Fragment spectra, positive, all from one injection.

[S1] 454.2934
81.0678 12
85.0661 6
85.1009 5 C6H13+
93.0673 9
97.0637 5 C6H9O+
97.0989 7
97.1127 6
109.0988 10
110.1037 5
123.1164 6 C9H15+
137.1332 5 C10H17+
139.8880 6
153.1254 6
155.1912 5
159.9847 6
184.0687 6
187.1669 6
216.0743 5
221.0023 8
239.2346 5 C16H31O+
257.2411 20
258.2476 7
280.2637 5 C18H34NO+
281.1696 5
282.2849 16
309.0545 6
311.1934 6
313.2748 100 C19H37O3+
313.3397 6
314.2776 24
315.7158 5
331.2346 5
335.1425 6
395.2291 5
419.2391 6
440.0412 6
Ion formula C21H45NO7P+; adduct and structure open. Class: Glycerophospholipids. RT = 6.6 min

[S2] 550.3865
104.0921 11
104.1080 25 C5H14NO+
105.1107 12
109.1037 11
110.1026 12
115.9670 11
118.9247 13
119.0830 15
124.9967 14
163.0924 13
166.0684 14
184.0716 100
225.1590 12 C10H26O3P+
228.9782 12
229.0895 12
243.0364 11
247.2380 11
268.8840 12
313.2096 15
353.9479 12
362.2649 12
367.3373 11 C27H43+
375.7977 11
382.1363 12
395.0396 11
421.3788 12 C24H54O3P+
443.2539 10
448.3492 16
455.3041 14
463.2491 11
463.3304 10
488.2850 12
489.2843 12
490.3093 13
503.2062 12
518.3187 12
lysophosphatidylcholine; LPC 20:1; C28H56NO7P; [M+H]+. RT = 7.5 min

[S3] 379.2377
86.0976 7
106.0583 5
124.9964 5
127.1054 5
130.0877 7
136.1584 4
184.0713 4
200.0826 6
209.0637 4
212.1128 6
223.0638 5
223.0876 10 C14H11N2O+
225.0783 6
229.0863 5
236.0708 5 C15H10NO2+
239.0734 5
240.0888 4
246.1201 5
251.0815 100 C15H11N2O2+
252.0829 17
252.1284 8
253.0889 4
253.7218 6
261.1144 5
262.2946 5
264.2686 14
265.0947 6 C16H13N2O2+
266.0976 4
279.0868 4
291.1428 5
292.1544 4
292.2937 6
308.1511 22
309.1540 9
310.1576 6
377.1859 4
C24H31N2O2+; most likely C24H30N2O2 as [M+H]+. No structure assigned. Class: Anthracenes. RT = 9.5 min.
Structure candidates for C24H30N2O2 [M+H]+, most likely first: 1,4-bis(pentylamino)anthracene-9,10-dione, CCCCCNc1ccc(NCCCCC)c2c1C(=O)c1ccccc1C2=O: 0.29; CCCCNc1ccc(N(C)CCC(C)C)c2c1C(=O)c1ccccc1C2=O (in silico): 0.03; CCCCCNc1ccc(NCCC(C)C)c2c1C(=O)c1ccccc1C2=O (in silico): 0.03; not listed: 0.65

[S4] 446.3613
95.0859 5 C7H11+
97.1007 14 C7H13+
103.0561 11
105.0269 13
107.0596 10
111.0807 15 C7H11O+
118.0654 7 C8H8N+
120.0414 12
120.0810 100 C8H10N+
121.0823 12
121.9876 9
131.0484 13 C9H7O+
166.0864 30 C9H12NO2+
208.1320 12 C12H18NO2+
238.1550 15
247.2375 7
333.9058 6
344.1908 12
345.3313 7
367.3289 6
374.3725 11
387.1647 11
405.3180 9
419.2099 5
444.4500 17
C28H48NO3+; most likely C28H47NO3 as [M+H]+. No structure assigned. Class: Carboxylic acids and derivatives. RT = 9.8 min.
Structure candidates for C28H47NO3 [M+H]+, most likely first: 2-(nonadecanoylamino)-3-phenylpropanoic acid, CCCCCCCCCCCCCCCCCCC(=O)NC(Cc1ccccc1)C(=O)O (in silico): 0.05; methyl (2S)-2-(octadecanoylamino)-3-phenylpropanoate, CCCCCCCCCCCCCCCCCC(=O)NC(Cc1ccccc1)C(=O)OC (in silico): 0.05; not listed: 0.90

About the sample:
Source given for the study: Homo sapiens
MS platform: maXis
Preparation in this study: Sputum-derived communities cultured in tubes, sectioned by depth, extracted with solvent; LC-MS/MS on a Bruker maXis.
Treatment: tobramycin
Material: sputum culture section
Dataset: 3D WinCF Tubes
